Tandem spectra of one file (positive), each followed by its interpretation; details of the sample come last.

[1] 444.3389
427.3104 [115] (C24H43O6+ loss of NH3)
426.3111 [48]
398.3173 [609]
367.2313 [20]
321.2463 [31]
315.1835 [999] (C16H27O6+)
277.2191 [265]
271.1568 [53] (C14H23O5+)
236.1752 [70]
235.1718 [65] (C15H23O2+)
233.1924 [161] (C16H25O+)
227.1304 [72] (C12H19O4+)
209.1569 [21]
209.1193 [242] (C12H17O3+)
190.1692 [51]
189.1658 [56] (C14H21+)
178.1701 [22]
177.1651 [28]
177.1137 [128]
165.0927 [508] (C10H13O2+)
147.0819 [52] (C10H11O+)
133.0873 [539]
121.0661 [315] (C8H9O+)
-> Ion C24H46NO6+, likely [M+NH4]+ of C24H42O6; structure open. Likely class: Benzene and substituted derivatives. (p = 0.97). Retention 16.8 min.
Possible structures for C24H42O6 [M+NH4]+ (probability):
52% CC(C)(C)CC(C)(C)c1ccc(OCCOCCOCCOCCOCCO)cc1
4% CCCCCC(C)(C)c1ccc(OCCOCCOCCOCCOCCO)cc1
44% other

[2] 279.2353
279.2349 [999] (C18H31O2+ precursor)
262.2278 [24]
261.2240 [100] (C18H29O+ loss of H2O)
243.2133 [30] (C18H27+ loss of 2 H2O)
233.2286 [19] (C17H29+ loss of CH2O2)
223.1715 [17] (C14H23O2+ loss of C4H8)
209.1560 [18] (C13H21O2+ loss of C5H10)
195.1398 [16] (C12H19O2+ loss of C6H12)
181.1244 [13] (C11H17O2+ loss of C7H14)
179.1449 [22] (C12H19O+)
173.1340 [15]
169.1239 [29] (C10H17O2+)
167.1449 [16] (C11H19O+)
165.1292 [17] (C11H17O+)
163.1496 [17] (C12H19+)
161.1340 [13] (C12H17+)
159.1186 [13]
153.1290 [27] (C10H17O+)
151.1497 [17] (C11H19+)
149.1340 [27] (C11H17+)
147.1185 [34] (C11H15+)
137.1339 [45] (C10H17+)
137.0977 [17] (C9H13O+)
135.1183 [77] (C10H15+)
133.1026 [28] (C10H13+)
127.1130 [142] (C8H15O+)
123.1181 [84] (C9H15+)
121.1026 [38] (C9H13+)
119.0867 [28] (C9H11+)
113.0973 [23] (C7H13O+)
109.1024 [167] (C8H13+)
107.0867 [24] (C8H11+)
99.0816 [13] (C6H11O+)
97.1022 [14] (C7H13+)
95.0866 [142] (C7H11+)
93.0708 [21] (C7H9+)
-> Ion formula C18H31O2+; adduct and structure open. (p = 1.00). Retention 16.9 min.

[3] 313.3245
313.3252 [999] (C19H41N2O+ precursor)
201.1987 [21]
184.1718 [23]
173.1753 [45]
172.1718 [681] (C10H22NO+)
143.1642 [41]
142.1608 [654] (C9H20N+)
130.1608 [26]
-> Ion C19H41N2O+, likely [M+H]+ of C19H40N2O; structure open. Likely class: Carboxylic acids and derivatives. (p = 1.00). Retention 17.5 min.
Possible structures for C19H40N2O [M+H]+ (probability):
10% CCCCCCCCNCCC(=O)NCCCCCCCC (in silico)
90% other

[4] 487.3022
431.2387 [172] (C25H36O4P+ loss of C4H8)
375.1758 [999] (C21H28O4P+)
319.1123 [150] (C17H20O4P+)
-> Ion C29H44O4P+, likely [M+H]+ of C29H43O4P; structure open. Likely class: Organic phosphoric acids and derivatives. (p = 0.92). Retention 18.1 min.
Possible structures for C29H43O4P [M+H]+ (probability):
53% CC(C)(C)c1cc2c(c(C(C)(C)C)c1)OP(=O)(O)Oc1c(cc(C(C)(C)C)cc1C(C)(C)C)C2
4% CC(C)(C)c1ccc2c(C(C)(C)C)c1Cc1c(C(C)(C)C)ccc(c1C(C)(C)C)OP(=O)(O)O2
4% COP1(=O)Oc2c(cc(C(C)(C)C)cc2C(C)(C)C)-c2cc(C(C)(C)C)cc(C(C)(C)C)c2O1
4% CC(C)(C)c1cc2c(c(C(C)(C)C)c1)Cc1c(cc(C(C)(C)C)cc1C(C)(C)C)OP(=O)(O)O2
35% other

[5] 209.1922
209.1922 [999] (C14H25O+ precursor)
191.1814 [355] (C14H23+ loss of H2O)
167.1447 [8]
165.1654 [10]
163.1506 [10]
153.1289 [20] (C10H17O+ loss of C4H8)
151.1499 [15] (C11H19+ loss of C3H6O)
149.1340 [60] (C11H17+ loss of C3H8O)
139.1131 [30] (C9H15O+ loss of C5H10)
137.1338 [26] (C10H17+ loss of C4H8O)
135.1182 [114] (C10H15+ loss of C4H10O)
125.1336 [12]
125.0974 [29] (C8H13O+ loss of C6H12)
123.1181 [50] (C9H15+ loss of C5H10O)
121.1025 [85] (C9H13+ loss of C5H12O)
113.0973 [14]
111.1181 [69] (C8H15+ loss of C6H10O)
111.0816 [29] (C7H11O+ loss of C7H14)
109.1023 [108] (C8H13+)
107.0867 [49] (C8H11+)
99.0815 [19] (C6H11O+)
97.1022 [83] (C7H13+)
97.0658 [27] (C6H9O+)
95.0866 [102] (C7H11+)
93.0709 [24] (C7H9+)
-> Ion formula C14H25O+; adduct and structure open. (p = 0.99). Retention 18.9 min.

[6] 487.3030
431.2385 [187] (C25H36O4P+ loss of C4H8)
375.1757 [999] (C21H28O4P+)
319.1123 [156] (C17H20O4P+)
-> Ion C29H44O4P+, likely [M+H]+ of C29H43O4P; structure open. Likely class: Organic phosphoric acids and derivatives. (p = 0.92). Retention 19.1 min.
Possible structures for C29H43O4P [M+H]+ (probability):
53% CC(C)(C)c1cc2c(c(C(C)(C)C)c1)OP(=O)(O)Oc1c(cc(C(C)(C)C)cc1C(C)(C)C)C2
4% CC(C)(C)c1ccc2c(C(C)(C)C)c1Cc1c(C(C)(C)C)ccc(c1C(C)(C)C)OP(=O)(O)O2
4% COP1(=O)Oc2c(cc(C(C)(C)C)cc2C(C)(C)C)-c2cc(C(C)(C)C)cc(C(C)(C)C)c2O1
4% CC(C)(C)c1cc2c(c(C(C)(C)C)c1)Cc1c(cc(C(C)(C)C)cc1C(C)(C)C)OP(=O)(O)O2
35% other

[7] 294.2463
294.2459 [350] (C18H32NO2+ precursor)
277.2192 [999] (C18H29O2+ loss of NH3)
276.2354 [26]
259.2084 [33]
249.2239 [26]
221.1559 [39]
207.1401 [22]
179.1449 [35]
165.1292 [117] (C11H17O+)
161.1342 [21]
151.1134 [67] (C10H15O+)
147.1184 [26]
139.1132 [21]
121.1025 [32]
113.0973 [27]
-> Ion formula C18H32NO2+; adduct and structure open. (p = 1.00). Retention 19.4 min.

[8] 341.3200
341.3199 [91] (C20H41N2O2+ precursor)
313.3245 [999] (C19H41N2O+ loss of CO)
212.1667 [742] (C12H22NO2+)
184.1715 [26]
172.1714 [119] (C10H22NO+)
170.1557 [130] (C10H20NO+)
142.1605 [148] (C9H20N+)
-> Ion C20H41N2O2+, likely [M+H]+ of C20H40N2O2; structure open. (p = 0.99). Retention 20.2 min.

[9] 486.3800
486.3845 [633] (C27H52NO6+ precursor)
470.4948 [24]
441.3257 [280] (C25H45O6+ loss of C2H7N)
438.0071 [23]
433.1607 [34]
415.1195 [23]
375.1563 [41]
315.1836 [999] (C16H27O6+)
292.2374 [28]
291.2351 [138]
281.2758 [23]
271.1565 [41] (C14H23O5+)
265.1666 [26]
247.2082 [70] (C17H27O+)
227.1307 [35]
209.1200 [96] (C12H17O3+)
177.1135 [82]
165.0928 [217] (C10H13O2+)
163.1125 [22]
147.0816 [21]
133.0873 [342]
121.0662 [102] (C8H9O+)
111.9883 [21]
103.0826 [24]
103.0100 [24]
-> Ion C27H52NO6+, likely [M+NH4]+ of C27H48O6; structure open. (p = 0.95). Retention 20.9 min.

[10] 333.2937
333.2939 [999] (C21H37N2O+ precursor)
316.2671 [34] (C21H34NO+ loss of NH3)
241.2745 [7]
240.2711 [30] (C16H34N+ loss of C5H3NO)
119.0869 [14] (C9H11+)
91.0553 [17] (C7H7+)
-> Ion formula C21H37N2O+; adduct and structure open. (p = 0.98). Retention 21.7 min.

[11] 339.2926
339.2929 [255] (C21H39O3+ precursor)
321.2822 [999] (C21H37O2+ loss of H2O)
303.2714 [191] (C21H35O+ loss of 2 H2O)
293.2871 [151] (C20H37O+ loss of CH2O2)
285.2453 [598] (C17H33O3+ loss of C4H6)
275.2767 [44] (C20H35+ loss of CH2O2 + H2O)
267.2347 [216] (C17H31O2+ loss of C4H8O)
249.2241 [177] (C17H29O+ loss of C4H10O2)
239.2396 [97] (C16H31O+)
231.2131 [75]
221.2289 [120] (C16H29+)
217.1977 [30]
211.2078 [45] (C14H27O+)
193.1609 [27]
179.1450 [29]
175.1499 [40]
167.1448 [26]
165.1656 [42] (C12H21+)
165.1292 [35]
163.1499 [85] (C12H19+)
161.1341 [34]
153.1290 [43] (C10H17O+)
151.1497 [63] (C11H19+)
149.1341 [130] (C11H17+)
147.1184 [26]
137.1339 [119] (C10H17+)
135.1182 [105] (C10H15+)
127.1131 [35]
125.1339 [52] (C9H17+)
123.1182 [160] (C9H15+)
121.1026 [44] (C9H13+)
111.1181 [90] (C8H15+)
109.1024 [226] (C8H13+)
107.0867 [28]
97.1023 [124] (C7H13+)
95.0866 [200] (C7H11+)
-> Ion formula C21H39O3+; adduct and structure open. (p = 0.98). Retention 21.9 min.

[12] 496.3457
496.3450 [286] (C24H51NO7P+ precursor)
478.3345 [101] (C24H49NO6P+ loss of H2O)
313.2772 [37]
258.1128 [28]
184.0754 [999] (C5H15NO4P+)
104.1082 [491] (C5H14NO+)
-> Ion formula C24H51NO7P+; adduct and structure open. Likely class: Glycerophospholipids. (p = 0.99). Retention 22.6 min.

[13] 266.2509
266.2509 [999] (C17H32NO+ precursor)
249.2241 [693] (C17H29O+ loss of NH3)
231.2132 [498] (C17H27+ loss of H2O + NH3)
207.2128 [45] (C15H27+ loss of C2H5NO)
205.1972 [25]
184.1716 [36] (C11H22NO+ loss of C6H10)
175.1500 [51]
170.1557 [46] (C10H20NO+ loss of C7H12)
167.1449 [23]
165.1655 [76] (C12H21+)
165.1291 [23]
163.1498 [26]
161.1343 [67]
156.1400 [56] (C9H18NO+)
153.1291 [33] (C10H17O+)
151.1498 [96] (C11H19+)
149.1341 [73] (C11H17+)
147.1185 [53]
142.1241 [59] (C8H16NO+)
139.1132 [29] (C9H15O+)
137.1339 [80] (C10H17+)
135.1183 [73] (C10H15+)
133.1027 [54] (C10H13+)
128.1084 [67] (C7H14NO+)
125.0974 [25]
123.1182 [79] (C9H15+)
121.1025 [56] (C9H13+)
119.0869 [25]
114.0926 [71] (C6H12NO+)
111.1181 [31] (C8H15+)
111.0816 [23]
109.1024 [117] (C8H13+)
107.0867 [23]
100.0769 [37] (C5H10NO+)
97.1023 [49] (C7H13+)
95.0866 [118] (C7H11+)
-> Ion formula C17H32NO+; adduct and structure open. (p = 0.96). Retention 22.8 min.

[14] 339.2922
339.2921 [259] (C21H39O3+ precursor)
322.2853 [54]
321.2822 [999] (C21H37O2+ loss of H2O)
303.2714 [173] (C21H35O+ loss of 2 H2O)
293.2869 [176] (C20H37O+ loss of CH2O2)
285.2449 [656] (C17H33O3+ loss of C4H6)
275.2764 [52] (C20H35+ loss of CH2O2 + H2O)
267.2346 [216] (C17H31O2+ loss of C4H8O)
249.2239 [167] (C17H29O+ loss of C4H10O2)
239.2395 [195] (C16H31O+)
231.2131 [144]
221.2287 [84] (C16H29+)
193.1605 [49] (C13H21O+)
179.1451 [63] (C12H19O+)
175.1498 [49] (C13H19+)
167.1450 [46] (C11H19O+)
165.1656 [41] (C12H21+)
165.1293 [85] (C11H17O+)
163.1499 [142] (C12H19+)
161.1341 [70] (C12H17+)
153.1289 [48] (C10H17O+)
151.1497 [58] (C11H19+)
151.1134 [49] (C10H15O+)
149.1341 [99] (C11H17+)
147.1184 [116] (C11H15+)
137.1339 [88] (C10H17+)
135.1182 [81] (C10H15+)
125.1339 [54] (C9H17+)
123.1181 [130] (C9H15+)
121.1025 [63] (C9H13+)
111.1181 [127] (C8H15+)
111.0817 [37]
109.1024 [119] (C8H13+)
99.0815 [68] (C6H11O+)
97.1023 [185] (C7H13+)
95.0866 [139] (C7H11+)
-> Ion formula C21H39O3+; adduct and structure open. (p = 0.98). Retention 22.9 min.

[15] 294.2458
294.2458 [365] (C18H32NO2+ precursor)
277.2191 [999] (C18H29O2+ loss of NH3)
259.2083 [57] (C18H27O+ loss of H2O + NH3)
249.2238 [51] (C17H29O+ loss of CH3NO)
193.1607 [30]
179.1449 [759] (C12H19O+)
168.1400 [47] (C10H18NO+)
165.1292 [44] (C11H17O+)
151.1133 [102] (C10H15O+)
133.1025 [52] (C10H13+)
127.1130 [118] (C8H15O+)
109.1023 [46] (C8H13+)
95.0502 [24]
-> Ion formula C18H32NO2+; adduct and structure open. (p = 0.99). Retention 22.9 min.

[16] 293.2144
293.2143 [999] (C18H29O3+ precursor)
275.2037 [413] (C18H27O2+ loss of H2O)
257.1928 [47] (C18H25O+ loss of 2 H2O)
247.2084 [154] (C17H27O+ loss of CH2O2)
239.1819 [41] (C18H23+ loss of 3 H2O)
233.1926 [65] (C16H25O+ loss of C2H4O2)
223.1357 [41] (C13H19O3+ loss of C5H10)
215.1817 [41] (C16H23+ loss of C2H6O3)
209.1195 [65] (C12H17O3+ loss of C6H12)
195.1038 [85] (C11H15O3+ loss of C7H14)
193.1607 [591] (C13H21O+)
187.1136 [31]
181.0877 [98] (C10H13O3+)
177.0928 [51] (C11H13O2+)
173.0979 [181]
163.0772 [43] (C10H11O2+)
151.0770 [50] (C9H11O2+)
149.1340 [36] (C11H17+)
149.0977 [41] (C10H13O+)
147.0820 [295] (C10H11O+)
145.1029 [40] (C11H13+)
141.1289 [69] (C9H17O+)
135.1185 [33] (C10H15+)
135.0819 [205] (C9H11O+)
133.1027 [33] (C10H13+)
131.0869 [35] (C10H11+)
123.1182 [68] (C9H15+)
121.1023 [34] (C9H13+)
121.0661 [101] (C8H9O+)
119.0869 [43] (C9H11+)
109.1024 [30] (C8H13+)
107.0867 [56] (C8H11+)
105.0711 [36] (C8H9+)
95.0866 [56] (C7H11+)
95.0502 [101] (C6H7O+)
93.0710 [67] (C7H9+)
-> Ion formula C18H29O3+; adduct and structure open. (p = 1.00). Retention 24.0 min.

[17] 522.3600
522.3600 [134] (C26H53NO7P+ precursor)
504.3506 [74] (C26H51NO6P+ loss of H2O)
339.2931 [36]
258.1131 [29]
184.0754 [999] (C5H15NO4P+)
104.1082 [531] (C5H14NO+)
-> Ion formula C26H53NO7P+; adduct and structure open. (p = 1.00). Retention 24.3 min.

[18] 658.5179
177.1139 [164] (C8H17O4+)
133.0873 [999] (C6H13O3+)
131.0715 [35]
-> Ion C33H72NO11+, likely [M+NH4]+ of C33H68O11; structure open. (p = 0.97). Retention 24.4 min.
Possible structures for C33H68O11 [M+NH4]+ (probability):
24% CC(C)CCCCCCCCCCOCCOCCOCCOCCOCCOCCOCCOCCOCCOCCO
20% C13-Alcohol-10-ethoxylate, CCCCCCCCCCCCCOCCOCCOCCOCCOCCOCCOCCOCCOCCOCCO
56% other

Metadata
Source: Mus musculus
Mass spectrometer: LTQ Orbitrap Velos
Study design: Lipidomics of mouse dendritic cells infected with wild-type West Nile virus (NY strain), compared with mock-inoculated and untreated cells. Cells were sampled over a time course from 0 to 24 hours with two biological replicates per condition.
Preparation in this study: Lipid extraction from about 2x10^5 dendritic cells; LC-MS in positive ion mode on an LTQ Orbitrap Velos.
Run details: material: dendritic cells; treatment: untreated; time: 0 h; method: lipidomics, positive mode, LTQ Orbitrap Velos
Study: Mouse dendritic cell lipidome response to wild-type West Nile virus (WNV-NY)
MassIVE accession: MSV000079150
